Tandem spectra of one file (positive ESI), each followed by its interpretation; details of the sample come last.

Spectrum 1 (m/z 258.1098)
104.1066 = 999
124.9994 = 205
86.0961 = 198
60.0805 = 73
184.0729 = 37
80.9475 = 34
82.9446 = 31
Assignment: The ion is C8H21NO6P+. Likely class: Glycerophospholipids. (p = 1.00). Eluted at 1.1 min. Energy setting: 35.
Fragment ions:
  60.0805: C3H10N+ loss of C5H11O6P
  86.0961: C5H12N+ loss of C3H9O6P
  104.1066: C5H14NO+ loss of C3H7O5P
  124.9994: C2H6O4P+ loss of C6H15NO2

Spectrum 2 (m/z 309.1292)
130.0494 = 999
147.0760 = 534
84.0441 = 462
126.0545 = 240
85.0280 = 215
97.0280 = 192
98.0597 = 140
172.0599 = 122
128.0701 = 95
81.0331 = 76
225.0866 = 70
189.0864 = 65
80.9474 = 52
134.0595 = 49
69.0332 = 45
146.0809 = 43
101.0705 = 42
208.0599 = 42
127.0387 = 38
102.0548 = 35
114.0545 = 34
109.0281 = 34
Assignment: C11H21N2O8+; most likely C11H20N2O8 as [M+H]+. No structure assigned. Likely class: Carboxylic acids and derivatives. (p = 0.98). Eluted at 1.1 min. Energy setting: 35.
Fragment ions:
  69.0332: C4H5O+
  81.0331: C5H5O+
  84.0441: C4H6NO+
  85.0280: C4H5O2+
  97.0280: C5H5O2+
  98.0597: C5H8NO+
  101.0705: C4H9N2O+
  126.0545: C6H8NO2+ loss of C5H13NO6
  128.0701: C6H10NO2+ loss of C5H11NO6
  130.0494: C5H8NO3+ loss of C6H13NO5
  134.0595: C8H8NO+ loss of C3H13NO7
  146.0809: C6H12NO3+ loss of C5H9NO5
  147.0760: C5H11N2O3+ loss of C6H10O5
  172.0599: C7H10NO4+ loss of C4H11NO4
  189.0864: C7H13N2O4+ loss of C4H8O4
  208.0599: C10H10NO4+ loss of CH11NO4
  225.0866: C10H13N2O4+ loss of CH8O4
Chance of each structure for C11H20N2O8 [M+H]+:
  NC(=O)CCC(NCC1(O)OCC(O)C(O)C1O)C(=O)O: 0.12
  NC(=O)CCC(NCC(=O)C(O)C(O)C(O)CO)C(=O)O: 0.10
  NC(=O)CCC(NC(C=O)C(O)C(O)C(O)CO)C(=O)O (in silico): 0.09
  NC(=O)CCC(NC1OC(CO)C(O)C(O)C1O)C(=O)O: 0.05
  something else: 0.64

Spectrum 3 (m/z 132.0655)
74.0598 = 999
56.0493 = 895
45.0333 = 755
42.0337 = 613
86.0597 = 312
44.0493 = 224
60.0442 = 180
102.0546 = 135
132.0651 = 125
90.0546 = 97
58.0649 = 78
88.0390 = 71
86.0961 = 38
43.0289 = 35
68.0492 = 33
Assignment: The ion is C5H10NO3+. (p = 0.95). Eluted at 1.3 min. Energy setting: 35.
Fragment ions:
  42.0337: C2H4N+ loss of C3H6O3
  44.0493: C2H6N+ loss of C3H4O3
  45.0333: C2H5O+ loss of C3H5NO2
  56.0493: C3H6N+ loss of C2H4O3
  58.0649: C3H8N+ loss of C2H2O3
  60.0442: C2H6NO+ loss of C3H4O2
  74.0598: C3H8NO+ loss of C2H2O2
  86.0597: C4H8NO+ loss of CH2O2
  88.0390: C3H6NO2+ loss of C2H4O
  90.0546: C3H8NO2+ loss of C2H2O
  102.0546: C4H8NO2+ loss of CH2O
  132.0651: precursor

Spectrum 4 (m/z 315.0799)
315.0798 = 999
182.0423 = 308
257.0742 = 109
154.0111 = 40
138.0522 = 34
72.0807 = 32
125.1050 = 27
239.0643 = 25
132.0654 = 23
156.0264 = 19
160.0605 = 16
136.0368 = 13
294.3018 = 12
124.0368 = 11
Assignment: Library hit: EDTA; C10H16N2O8; [M+Na]+; O=C(O)CN(CCN(CC(=O)O)CC(=O)O)CC(=O)O. Class: Organic acids and derivatives / Carboxylic acids and derivatives. Eluted at 1.3 min. Energy setting: 35.
Fragment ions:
  72.0807: C4H10N+
  138.0522: C5H9NNaO2+ loss of C5H7NO6
  154.0111: C4H5NNaO4+ loss of C6H11NO4
  156.0264: C4H7NNaO4+ loss of C6H9NO4
  182.0423: C6H9NNaO4+ loss of C4H7NO4
  257.0742: C8H14N2NaO6+ loss of C2H2O2
  315.0798: precursor

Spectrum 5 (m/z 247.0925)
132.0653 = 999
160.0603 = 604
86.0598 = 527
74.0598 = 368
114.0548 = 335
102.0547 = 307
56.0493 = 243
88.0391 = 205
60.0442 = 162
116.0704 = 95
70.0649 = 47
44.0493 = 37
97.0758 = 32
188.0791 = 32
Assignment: The ion is C9H15N2O6+. (p = 1.00). Eluted at 1.3 min. Energy setting: 35.
Fragment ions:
  56.0493: C3H6N+ loss of C6H9NO6
  60.0442: C2H6NO+ loss of C7H9NO5
  70.0649: C4H8N+ loss of C5H7NO6
  74.0598: C3H8NO+ loss of C6H7NO5
  86.0598: C4H8NO+ loss of C5H7NO5
  88.0391: C3H6NO2+ loss of C6H9NO4
  102.0547: C4H8NO2+ loss of C5H7NO4
  114.0548: C5H8NO2+ loss of C4H7NO4
  116.0704: C5H10NO2+ loss of C4H5NO4
  132.0653: C5H10NO3+ loss of C4H5NO3
  160.0603: C6H10NO4+ loss of C3H5NO2

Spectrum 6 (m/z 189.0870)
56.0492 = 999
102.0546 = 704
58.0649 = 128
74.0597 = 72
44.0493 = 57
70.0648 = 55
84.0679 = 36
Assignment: C7H13N2O4+; most likely C7H12N2O4 as [M+H]+. No structure assigned. Likely class: Carboxylic acids and derivatives. (p = 0.83). Eluted at 1.3 min. Energy setting: 35.
Fragment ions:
  44.0493: C2H6N+ loss of C5H7NO4
  56.0492: C3H6N+ loss of C4H7NO4
  58.0649: C3H8N+ loss of C4H5NO4
  70.0648: C4H8N+ loss of C3H5NO4
  74.0597: C3H8NO+ loss of C4H5NO3
  102.0546: C4H8NO2+ loss of C3H5NO2
Chance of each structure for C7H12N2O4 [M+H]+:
  2-[3-(carboxymethyl)imidazolidin-1-yl]acetic acid, O=C(O)CN1CCN(CC(=O)O)C1: 0.28
  something else: 0.72

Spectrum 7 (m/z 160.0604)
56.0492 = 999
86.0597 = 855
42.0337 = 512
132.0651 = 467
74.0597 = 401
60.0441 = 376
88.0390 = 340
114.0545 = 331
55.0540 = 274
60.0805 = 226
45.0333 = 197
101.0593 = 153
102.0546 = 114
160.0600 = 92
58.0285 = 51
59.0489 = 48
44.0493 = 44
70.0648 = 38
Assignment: The ion is C6H10NO4+. May be an in-source fragment. (p = 0.99) Co-elutes with scan 5, which gives this ion as a fragment: possibly formed in the source. Eluted at 1.3 min. Energy setting: 35.
Fragment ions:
  42.0337: C2H4N+ loss of C4H6O4
  44.0493: C2H6N+ loss of C4H4O4
  45.0333: C2H5O+ loss of C4H5NO3
  55.0540: C4H7+ loss of C2H3NO4
  56.0492: C3H6N+ loss of C3H4O4
  58.0285: C2H4NO+ loss of C4H6O3
  59.0489: C3H7O+ loss of C3H3NO3
  60.0441: C2H6NO+ loss of C4H4O3
  60.0805: C3H10N+ loss of C3O4
  74.0597: C3H8NO+ loss of C3H2O3
  86.0597: C4H8NO+ loss of C2H2O3
  88.0390: C3H6NO2+ loss of C3H4O2
  101.0593: C5H9O2+ loss of CHNO2
  102.0546: C4H8NO2+ loss of C2H2O2
  114.0545: C5H8NO2+ loss of CH2O2
  132.0651: C5H10NO3+ loss of CO
  160.0600: precursor

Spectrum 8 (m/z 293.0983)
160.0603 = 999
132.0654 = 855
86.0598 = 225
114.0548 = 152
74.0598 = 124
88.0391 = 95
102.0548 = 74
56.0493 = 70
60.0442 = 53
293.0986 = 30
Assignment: [M+H]+, C10H16N2O8, O=C(O)CN(CCN(CC(=O)O)CC(=O)O)CC(=O)O, EDTA [level 2] A positional isomer or stereoisomer could give the same spectrum. Class: Organic acids and derivatives / Carboxylic acids and derivatives. Eluted at 1.3 min. Energy setting: 35.
Fragment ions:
  56.0493: C3H6N+
  60.0442: C2H6NO+
  74.0598: C3H8NO+
  86.0598: C4H8NO+
  88.0391: C3H6NO2+
  102.0548: C4H8NO2+ loss of C6H9NO6
  114.0548: C5H8NO2+ loss of C5H9NO6
  132.0654: C5H10NO3+ loss of C5H7NO5
  160.0603: C6H10NO4+ (piece *CCN(CC(=O)O)CC(=O)O)
  293.0986: precursor

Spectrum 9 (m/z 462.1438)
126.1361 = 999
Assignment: Not annotated. Eluted at 1.4 min. Energy setting: 35.

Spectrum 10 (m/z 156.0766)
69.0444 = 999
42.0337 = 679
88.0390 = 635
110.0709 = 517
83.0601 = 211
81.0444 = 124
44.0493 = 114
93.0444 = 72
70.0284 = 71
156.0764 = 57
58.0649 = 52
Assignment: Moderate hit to 3-(1-Pyrazolyl)-alanine, NC(Cn1cccn1)C(=O)O; C6H9N3O2 as [M+H]+. The formula is firmer than the structure. Compound class: Organic acids and derivatives / Carboxylic acids and derivatives. Eluted at 1.5 min. Energy setting: 35.
Fragment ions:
  69.0444: C3H5N2+ loss of C3H5NO2
  70.0284: C3H4NO+ loss of C3H6N2O
  81.0444: C4H5N2+ loss of C2H5NO2
  83.0601: C4H7N2+ loss of C2H3NO2
  88.0390: C3H6NO2+ loss of C3H4N2
  110.0709: C5H8N3+ loss of CH2O2
  156.0764: precursor

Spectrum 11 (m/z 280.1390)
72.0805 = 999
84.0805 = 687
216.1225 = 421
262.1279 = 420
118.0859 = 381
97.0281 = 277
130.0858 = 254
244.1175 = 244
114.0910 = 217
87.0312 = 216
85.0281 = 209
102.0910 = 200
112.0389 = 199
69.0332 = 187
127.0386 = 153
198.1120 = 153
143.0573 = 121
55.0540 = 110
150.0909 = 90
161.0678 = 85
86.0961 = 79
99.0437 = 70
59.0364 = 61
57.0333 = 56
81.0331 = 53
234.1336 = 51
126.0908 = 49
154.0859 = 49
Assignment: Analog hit: a known compound | CC(C)(C)C(N)C(=O)OCC(=O)C(O)C(O)C(O)CO | [M+H]+ | delta -14.0157 | -CH2. That gives C11H21NO7 ([M+H]+). Treat the relationship as a lead only. Eluted at 1.5 min. Energy setting: 35.
Fragment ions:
  55.0540: C4H7+
  72.0805: C4H10N+
  84.0805: C5H10N+ loss of C6H12O7
  85.0281: C4H5O2+ loss of C7H17NO5
  86.0961: C5H12N+ loss of C6H10O7
  97.0281: C5H5O2+ loss of C6H17NO5
  102.0910: C5H12NO+ loss of C6H10O6
  114.0910: C6H12NO+ loss of C5H10O6
  118.0859: C5H12NO2+ loss of C6H10O5
  130.0858: C6H12NO2+ loss of C5H10O5
  150.0909: C9H12NO+ loss of C2H10O6
  154.0859: C8H12NO2+ loss of C3H10O5
  198.1120: C10H16NO3+ loss of CH6O4
  216.1225: C10H18NO4+ loss of CH2O2 + H2O
  234.1336: C10H20NO5+ loss of CH2O2
  244.1175: C11H18NO5+ loss of 2 H2O
  262.1279: C11H20NO6+ loss of H2O

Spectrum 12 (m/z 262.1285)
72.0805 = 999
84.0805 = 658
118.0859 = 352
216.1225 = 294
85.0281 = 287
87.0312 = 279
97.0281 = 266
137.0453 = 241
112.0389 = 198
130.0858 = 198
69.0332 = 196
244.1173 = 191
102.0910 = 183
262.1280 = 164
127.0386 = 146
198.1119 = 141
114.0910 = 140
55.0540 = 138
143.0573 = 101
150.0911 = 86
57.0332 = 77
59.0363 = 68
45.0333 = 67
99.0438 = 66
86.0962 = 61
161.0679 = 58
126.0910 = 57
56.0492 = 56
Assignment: The ion is C11H20NO6+. Likely class: Carboxylic acids and derivatives. (p = 1.00). Eluted at 1.5 min. Energy setting: 35.
Fragment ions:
  45.0333: C2H5O+
  55.0540: C4H7+
  56.0492: C3H6N+
  57.0332: C3H5O+
  69.0332: C4H5O+ loss of C7H15NO5
  72.0805: C4H10N+ loss of C7H10O6
  84.0805: C5H10N+ loss of C6H10O6
  85.0281: C4H5O2+ loss of C7H15NO4
  86.0962: C5H12N+ loss of C6H8O6
  97.0281: C5H5O2+ loss of C6H15NO4
  99.0438: C5H7O2+ loss of C6H13NO4
  102.0910: C5H12NO+ loss of C6H8O5
  112.0389: C5H6NO2+ loss of C6H14O4
  114.0910: C6H12NO+ loss of C5H8O5
  118.0859: C5H12NO2+ loss of C6H8O4
  126.0910: C7H12NO+ loss of C4H8O5
  127.0386: C6H7O3+ loss of C5H13NO3
  130.0858: C6H12NO2+ loss of C5H8O4
  150.0911: C9H12NO+ loss of C2H8O5
  198.1119: C10H16NO3+ loss of CH2O2 + H2O
  216.1225: C10H18NO4+ loss of CH2O2
  244.1173: C11H18NO5+ loss of H2O
  262.1280: precursor

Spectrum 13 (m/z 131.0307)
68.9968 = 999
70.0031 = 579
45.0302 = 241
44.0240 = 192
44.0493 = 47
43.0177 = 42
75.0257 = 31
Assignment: Not annotated. Eluted at 1.6 min. Energy setting: 35.

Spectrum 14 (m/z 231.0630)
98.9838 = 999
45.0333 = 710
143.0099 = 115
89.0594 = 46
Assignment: C6H16O7P+; most likely C6H15O7P as [M+H]+. No structure assigned. Likely class: Organic phosphoric acids and derivatives. (p = 0.96). Eluted at 1.6 min. Energy setting: 35.
Fragment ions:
  45.0333: C2H5O+ loss of C4H11O6P
  89.0594: C4H9O2+ loss of C2H7O5P
  98.9838: H4O4P+ loss of C6H12O3
  143.0099: C2H8O5P+ loss of C4H8O2
Chance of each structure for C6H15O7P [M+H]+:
  tris(2-hydroxyethyl) phosphate, O=P(OCCO)(OCCO)OCCO: 0.46
  something else: 0.54

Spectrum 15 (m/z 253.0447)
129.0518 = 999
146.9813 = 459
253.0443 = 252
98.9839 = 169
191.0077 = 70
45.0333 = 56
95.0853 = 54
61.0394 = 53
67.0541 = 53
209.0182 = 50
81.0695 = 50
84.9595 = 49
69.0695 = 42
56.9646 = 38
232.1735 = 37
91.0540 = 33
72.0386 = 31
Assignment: Best ion formula, uncertain: C6H15NaO7P+. (p = 0.76). Eluted at 1.6 min. Energy setting: 35.
Fragment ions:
  45.0333: C2H5O+
  67.0541: C5H7+ loss of CH8NaO7P
  69.0695: C5H9+ loss of CH6NaO7P
  81.0695: C6H9+ loss of H6NaO7P
  129.0518: C4H10NaO3+ loss of C2H5O4P
  146.9813: C2H5NaO4P+ loss of C4H10O3
  191.0077: C4H9NaO5P+ loss of C2H6O2
  209.0182: C4H11NaO6P+ loss of C2H4O
  253.0443: precursor
Chance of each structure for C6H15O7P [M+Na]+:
  2-[2-(2-hydroxyethoxy)ethoxy]ethyl dihydrogen phosphate, O=P(O)(O)OCCOCCOCCO: 0.28
  something else: 0.72

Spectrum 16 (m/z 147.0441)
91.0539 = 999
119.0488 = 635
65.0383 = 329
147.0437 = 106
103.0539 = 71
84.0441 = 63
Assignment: The ion is C9H7O2+. May be an in-source fragment. (p = 1.00). Eluted at 1.7 min. Energy setting: 35.
Fragment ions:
  65.0383: C5H5+ loss of C4H2O2
  91.0539: C7H7+ loss of C2O2
  103.0539: C8H7+ loss of CO2
  119.0488: C8H7O+ loss of CO
  147.0437: precursor

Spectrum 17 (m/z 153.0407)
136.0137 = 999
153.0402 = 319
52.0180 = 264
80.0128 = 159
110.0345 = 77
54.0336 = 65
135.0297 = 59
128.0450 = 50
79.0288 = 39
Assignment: Neutral formula C5H4N4O2 ([M+H]+); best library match Oxypurinol, SMILES O=c1nc2[nH][nH]cc-2c(=O)[nH]1. A positional isomer or stereoisomer could give the same spectrum. Eluted at 1.7 min. Energy setting: 35.
Fragment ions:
  52.0180: C3H2N+ loss of C2H3N3O2
  54.0336: C3H4N+ loss of C2HN3O2
  79.0288: C4H3N2+ loss of CH2N2O2
  80.0128: C4H2NO+ loss of CH3N3O
  110.0345: C4H4N3O+ loss of HNCO
  135.0297: C5H3N4O+ loss of H2O
  153.0402: precursor

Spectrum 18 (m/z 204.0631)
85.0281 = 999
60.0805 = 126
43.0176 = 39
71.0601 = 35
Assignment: The ion is C9H11NNaO3+. Another ion of the same compound would help confirm this. (p = 0.97). Eluted at 1.7 min. Energy setting: 35.
Fragment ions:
  85.0281: C4H5O2+ loss of C5H6NNaO

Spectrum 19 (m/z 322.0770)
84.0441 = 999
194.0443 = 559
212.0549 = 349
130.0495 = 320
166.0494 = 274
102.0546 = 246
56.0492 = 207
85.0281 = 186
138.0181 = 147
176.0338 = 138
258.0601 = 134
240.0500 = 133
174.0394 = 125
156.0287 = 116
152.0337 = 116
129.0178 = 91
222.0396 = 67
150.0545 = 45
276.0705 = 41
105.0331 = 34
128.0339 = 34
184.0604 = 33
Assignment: C11H16NO10+; most likely C11H15NO10 as [M+H]+. No structure assigned. Likely class: Carboxylic acids and derivatives. (p = 0.98). Eluted at 1.8 min. Energy setting: 35.
Fragment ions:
  56.0492: C3H6N+
  84.0441: C4H6NO+
  85.0281: C4H5O2+
  102.0546: C4H8NO2+
  129.0178: C5H5O4+ loss of C6H11NO6
  130.0495: C5H8NO3+ loss of C6H8O7
  138.0181: C6H4NO3+ loss of C5H12O7
  150.0545: C8H8NO2+ loss of C3H8O8
  152.0337: C7H6NO3+ loss of C4H10O7
  156.0287: C6H6NO4+ loss of C5H10O6
  166.0494: C8H8NO3+ loss of C3H8O7
  174.0394: C6H8NO5+ loss of C5H8O5
  176.0338: C9H6NO3+ loss of C2H10O7
  194.0443: C9H8NO4+ loss of C2H8O6
  212.0549: C9H10NO5+ loss of C2H6O5
  222.0396: C10H8NO5+ loss of CH8O5
  240.0500: C10H10NO6+ loss of CH6O4
  258.0601: C10H12NO7+ loss of CH2O2 + H2O
  276.0705: C10H14NO8+ loss of CH2O2
Chance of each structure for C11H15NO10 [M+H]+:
  O=C(O)CCC(NC(=O)CC(O)(CC(=O)O)C(=O)O)C(=O)O: 0.30
  O=C(O)CCC(NC(=O)C(O)(CC(=O)O)CC(=O)O)C(=O)O: 0.23
  NC(CCC(=O)O)C(=O)OC(CC(=O)O)(CC(=O)O)C(=O)O: 0.05
  something else: 0.42

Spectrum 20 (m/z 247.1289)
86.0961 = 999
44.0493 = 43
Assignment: C10H19N2O5+; most likely C10H18N2O5 as [M+H]+. No structure assigned. (p = 0.88). Eluted at 1.8 min. Energy setting: 35.
Fragment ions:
  44.0493: C2H6N+
  86.0961: C5H12N+ loss of C5H7NO5

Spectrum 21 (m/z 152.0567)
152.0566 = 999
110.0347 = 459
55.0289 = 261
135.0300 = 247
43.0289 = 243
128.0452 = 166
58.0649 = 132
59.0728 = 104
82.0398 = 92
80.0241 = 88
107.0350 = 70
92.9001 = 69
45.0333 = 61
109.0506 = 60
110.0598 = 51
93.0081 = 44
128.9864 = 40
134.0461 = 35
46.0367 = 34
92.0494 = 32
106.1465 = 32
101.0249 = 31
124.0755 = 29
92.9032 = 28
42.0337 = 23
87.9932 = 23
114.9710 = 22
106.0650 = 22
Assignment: The ion is C5H6N5O+. May be an in-source fragment. (p = 1.00). Eluted at 2.0 min. Energy setting: 35.
Fragment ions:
  42.0337: C2H4N+ loss of C3H2N4O
  55.0289: C2H3N2+ loss of C3H3N3O
  80.0241: C3H2N3+ loss of C2H4N2O
  82.0398: C3H4N3+ loss of C2H2N2O
  93.0081: C4HN2O+ loss of CH5N3
  107.0350: C4H3N4+ loss of CH3NO
  109.0506: C4H5N4+ loss of HNCO
  110.0347: C4H4N3O+ loss of CH2N2
  134.0461: C5H4N5+ loss of H2O
  135.0300: C5H3N4O+ loss of NH3
  152.0566: precursor

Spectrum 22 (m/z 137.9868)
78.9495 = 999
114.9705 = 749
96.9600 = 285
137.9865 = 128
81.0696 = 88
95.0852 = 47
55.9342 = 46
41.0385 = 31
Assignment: No annotation. Eluted at 2.1 min. Energy setting: 35.

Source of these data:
Sample origin: Homo sapiens
Mass spectrometer: Thermo Orbitrap Fusion Lumos Tribrid
Study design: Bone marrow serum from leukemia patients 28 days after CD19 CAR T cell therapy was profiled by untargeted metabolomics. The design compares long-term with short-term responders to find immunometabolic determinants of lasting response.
This injection: material: bone marrow serum; clinical group: leukemia, short-term responder to CD19 CAR T therapy; time: day 28 after CAR T infusion; method: reversed-phase positive; treatment: CD19 CAR T cell therapy
Data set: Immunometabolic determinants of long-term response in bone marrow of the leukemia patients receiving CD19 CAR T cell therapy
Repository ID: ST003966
